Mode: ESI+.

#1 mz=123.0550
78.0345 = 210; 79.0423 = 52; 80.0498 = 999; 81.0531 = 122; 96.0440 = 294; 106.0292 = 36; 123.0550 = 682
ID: [M+H]+ of C6H6N2O: Nicotinamide, NC(=O)c1cccnc1. Class: Pyridines and derivatives. RT 21 s.
Annotated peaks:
- 123.0550 precursor
- 96.0440 C5H6NO+ (loss of HCN)
- 80.0498 C5H6N+ (loss of HNCO)
- 78.0345 C5H4N+ (loss of CH3NO)
Structure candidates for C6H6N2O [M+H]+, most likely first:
- Nicotinamide, NC(=O)c1cccnc1, p=0.91
- not listed, p=0.09

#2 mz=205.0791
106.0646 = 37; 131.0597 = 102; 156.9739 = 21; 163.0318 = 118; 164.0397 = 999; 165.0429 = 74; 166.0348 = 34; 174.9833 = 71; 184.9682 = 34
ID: C11H13N2S+; most likely C11H12N2S as [M+H]+. No structure assigned. RT 191 s.
Annotated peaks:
- 164.0397 C8H8N2S+•
- 163.0318 C8H7N2S+ (loss of C3H6)
- 131.0597 C8H7N2+ (loss of C3H6S)

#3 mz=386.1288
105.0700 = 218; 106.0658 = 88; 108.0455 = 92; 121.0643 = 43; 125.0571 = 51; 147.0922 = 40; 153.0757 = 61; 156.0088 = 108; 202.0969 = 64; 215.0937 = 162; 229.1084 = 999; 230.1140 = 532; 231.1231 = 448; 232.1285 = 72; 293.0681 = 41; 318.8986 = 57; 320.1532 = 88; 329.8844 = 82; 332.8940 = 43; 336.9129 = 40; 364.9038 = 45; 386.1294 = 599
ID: C18H20N5O3S+; most likely C18H19N5O3S as [M+H]+. No structure assigned. RT 317 s.
Annotated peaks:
- 386.1294 precursor
- 293.0681 C12H13N4O3S+ (loss of C6H7N)
- 231.1231 C12H15N4O+
- 229.1084 C12H13N4O+
- 215.0937 C13H13NO2+•
- 202.0969 C11H12N3O+
- 156.0088 C4H4N4OS+•
- 147.0922 C9H11N2+
- 121.0643 C8H9O+
- 106.0658 C7H8N+
- 105.0700 C8H9+

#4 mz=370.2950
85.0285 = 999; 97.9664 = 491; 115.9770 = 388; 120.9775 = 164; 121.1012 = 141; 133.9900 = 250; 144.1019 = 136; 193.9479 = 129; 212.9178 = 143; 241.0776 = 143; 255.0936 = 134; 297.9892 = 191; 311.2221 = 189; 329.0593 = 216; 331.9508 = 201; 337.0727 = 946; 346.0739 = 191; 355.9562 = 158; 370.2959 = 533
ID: Level 3: CAR 14:1 | C21H39NO4 | [M+H]+. RT 352 s.
Annotated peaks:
- 370.2959 precursor
- 311.2221 C18H31O4+ (loss of C3H9N)
- 144.1019 C7H14NO2+
- 121.1012 C9H13+
- 85.0285 C4H5O2+

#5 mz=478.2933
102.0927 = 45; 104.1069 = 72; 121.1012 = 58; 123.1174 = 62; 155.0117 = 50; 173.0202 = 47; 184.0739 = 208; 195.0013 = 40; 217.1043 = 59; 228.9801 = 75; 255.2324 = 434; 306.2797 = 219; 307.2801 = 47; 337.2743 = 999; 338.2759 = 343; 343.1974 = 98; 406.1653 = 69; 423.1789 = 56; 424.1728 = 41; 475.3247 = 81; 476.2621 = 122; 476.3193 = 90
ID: Ion formula C23H45NO7P+; adduct and structure open. Class: Glycerophospholipids. RT 371 s.
Annotated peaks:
- 337.2743 C21H37O3+
- 306.2797 C20H36NO+
- 255.2324 C16H31O2+
- 184.0739 C5H15NO4P+
- 173.0202 C3H10O6P+
- 123.1174 C9H15+
- 121.1012 C9H13+
- 104.1069 C5H14NO+

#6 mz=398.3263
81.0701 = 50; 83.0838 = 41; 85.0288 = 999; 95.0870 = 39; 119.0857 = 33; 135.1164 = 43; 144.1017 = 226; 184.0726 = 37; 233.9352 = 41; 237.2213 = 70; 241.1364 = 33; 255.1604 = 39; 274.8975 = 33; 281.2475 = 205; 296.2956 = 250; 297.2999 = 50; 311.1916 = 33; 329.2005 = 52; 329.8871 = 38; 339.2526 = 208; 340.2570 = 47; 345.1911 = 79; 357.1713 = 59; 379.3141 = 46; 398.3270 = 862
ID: Lipid: CAR 16:1 (C23H43NO4, [M+H]+). The chain is known only by its carbons and double bonds. RT 382 s.
Annotated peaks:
- 398.3270 precursor
- 339.2526 C20H35O4+ (loss of C3H9N)
- 296.2956 C19H38NO+
- 281.2475 C18H33O2+
- 237.2213 C16H29O+
- 144.1017 C7H14NO2+
- 135.1164 C10H15+
- 85.0288 C4H5O2+
- 81.0701 C6H9+

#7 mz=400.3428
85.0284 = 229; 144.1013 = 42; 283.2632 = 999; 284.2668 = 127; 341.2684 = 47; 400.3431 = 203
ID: Ion formula C23H46NO4+; adduct and structure open. RT 410 s.
Annotated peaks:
- 400.3431 precursor
- 341.2684 C20H37O4+ (loss of C3H9N)
- 283.2632 C18H35O2+
- 144.1013 C7H14NO2+
- 85.0284 C4H5O2+

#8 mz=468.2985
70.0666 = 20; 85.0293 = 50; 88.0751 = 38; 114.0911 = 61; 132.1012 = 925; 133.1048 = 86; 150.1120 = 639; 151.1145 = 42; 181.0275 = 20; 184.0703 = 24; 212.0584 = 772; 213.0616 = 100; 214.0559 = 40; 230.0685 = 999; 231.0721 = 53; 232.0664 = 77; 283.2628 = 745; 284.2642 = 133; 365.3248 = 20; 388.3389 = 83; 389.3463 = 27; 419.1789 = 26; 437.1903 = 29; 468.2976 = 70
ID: C22H46NO7S+; most likely C22H45NO7S as [M+H]+. No structure assigned. RT 413 s.
Annotated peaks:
- 468.2976 precursor
- 283.2628 C18H35O2+
- 230.0685 C6H16NO6S+
- 212.0584 C6H14NO5S+
- 150.1120 C6H16NO3+
- 132.1012 C6H14NO2+
- 114.0911 C6H12NO+
Structure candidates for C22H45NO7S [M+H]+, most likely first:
- CCCCCCCCCCCCCCCC(=O)OCCN(CCO)CCOS(=O)(=O)O (in silico), p=0.22
- not listed, p=0.78

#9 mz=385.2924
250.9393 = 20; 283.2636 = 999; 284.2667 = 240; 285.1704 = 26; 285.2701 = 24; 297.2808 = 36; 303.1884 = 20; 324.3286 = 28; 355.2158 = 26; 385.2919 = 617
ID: No confident match or formula. RT 432 s.

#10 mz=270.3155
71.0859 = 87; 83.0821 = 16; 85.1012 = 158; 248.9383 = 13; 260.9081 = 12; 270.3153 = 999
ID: Ion formula C18H40N+; adduct and structure open. Class: Organonitrogen compounds. RT 436 s.
Annotated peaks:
- 270.3153 precursor
- 85.1012 C6H13+
- 71.0859 C5H11+

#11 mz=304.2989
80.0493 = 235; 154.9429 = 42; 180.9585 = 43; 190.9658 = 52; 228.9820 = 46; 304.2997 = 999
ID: Ion formula C21H38N+; adduct and structure open. Class: Pyridines and derivatives. RT 439 s.
Annotated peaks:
- 304.2997 precursor
- 80.0493 C5H6N+

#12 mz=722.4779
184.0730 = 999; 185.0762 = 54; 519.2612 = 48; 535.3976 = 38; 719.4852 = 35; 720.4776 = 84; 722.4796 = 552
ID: [M+H]+ of PC 32:6, C40H68NO8P (rule-based lipid annotation). RT 489 s.
Annotated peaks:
- 184.0730 C5H15NO4P+

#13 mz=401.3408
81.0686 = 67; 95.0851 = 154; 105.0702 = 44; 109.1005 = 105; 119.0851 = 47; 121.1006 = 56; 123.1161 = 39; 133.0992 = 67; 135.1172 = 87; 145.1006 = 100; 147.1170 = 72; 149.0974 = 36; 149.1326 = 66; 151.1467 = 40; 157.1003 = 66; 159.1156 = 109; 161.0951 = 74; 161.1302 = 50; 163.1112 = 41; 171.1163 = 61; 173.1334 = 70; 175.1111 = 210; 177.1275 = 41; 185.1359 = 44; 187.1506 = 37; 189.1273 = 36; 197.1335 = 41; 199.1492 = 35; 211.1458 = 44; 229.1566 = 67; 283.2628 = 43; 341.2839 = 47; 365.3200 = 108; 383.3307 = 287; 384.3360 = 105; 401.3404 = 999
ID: C27H45O2+; most likely C27H44O2 as [M+H]+. No structure assigned. Class: Steroids and steroid derivatives. RT 531 s.
Annotated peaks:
- 401.3404 precursor
- 383.3307 C27H43O+ (loss of H2O)
- 365.3200 C27H41+ (loss of 2 H2O)
- 341.2839 C24H37O+ (loss of C3H8O)
- 283.2628 C18H35O2+
- 189.1273 C13H17O+
- 177.1275 C12H17O+
- 175.1111 C12H15O+
- 171.1163 C13H15+
- 163.1112 C11H15O+
- 161.0951 C11H13O+
- 159.1156 C12H15+
- 157.1003 C12H13+
- 149.1326 C11H17+
- 147.1170 C11H15+
- 145.1006 C11H13+
- 135.1172 C10H15+
- 123.1161 C9H15+
- 121.1006 C9H13+
- 119.0851 C9H11+
- 109.1005 C8H13+
- 105.0702 C8H9+
- 95.0851 C7H11+
Structure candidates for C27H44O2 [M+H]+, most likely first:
- 7-Oxocholesterol, CC(C)CCCC(C)C1CCC2C3C(=O)C=C4CC(O)CCC4(C)C3CCC12C, p=0.30
- CC(C)CCCC(C)C1CCC2C3C(C=O)=C4CC(O)CCC4(C)C3CCC12C, p=0.05
- alfacalcidol, C=C1C(=CC=C2CCCC3(C)C2CCC3C(C)CCCC(C)C)CC(O)CC1O, p=0.05
- not listed, p=0.60

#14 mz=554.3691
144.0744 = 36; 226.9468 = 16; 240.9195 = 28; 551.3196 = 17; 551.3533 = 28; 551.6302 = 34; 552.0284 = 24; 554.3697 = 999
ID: No annotation. RT 544 s.

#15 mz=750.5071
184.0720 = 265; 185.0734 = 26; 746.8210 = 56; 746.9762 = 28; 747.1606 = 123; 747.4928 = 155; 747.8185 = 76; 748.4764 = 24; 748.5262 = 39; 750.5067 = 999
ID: PC 34:6, C42H72NO8P, [M+H]+; phosphatidylcholine by its class-specific fragments. RT 548 s.
Annotated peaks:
- 750.5067 precursor
- 184.0720 C5H15NO4P+

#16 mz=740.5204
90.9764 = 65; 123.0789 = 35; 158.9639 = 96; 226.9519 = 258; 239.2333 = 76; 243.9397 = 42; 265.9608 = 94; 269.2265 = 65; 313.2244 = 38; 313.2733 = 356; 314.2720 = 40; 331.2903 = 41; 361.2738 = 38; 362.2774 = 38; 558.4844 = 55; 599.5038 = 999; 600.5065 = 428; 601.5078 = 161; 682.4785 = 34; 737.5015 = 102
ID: [M+H]+ of PE 36:4, C41H74NO8P (rule-based lipid annotation). RT 728 s.
Annotated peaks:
- 599.5038 C39H67O4+
- 313.2733 C19H37O3+
- 269.2265 C20H29+

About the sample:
Organism or sample type: Mus musculus
Instrument: impact
Preparation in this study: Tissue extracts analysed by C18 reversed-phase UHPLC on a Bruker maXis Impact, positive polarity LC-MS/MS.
This injection: treatment: Candida colonization; material: vagina; method: C18 RP-UHPLC positive maXis Impact
Repository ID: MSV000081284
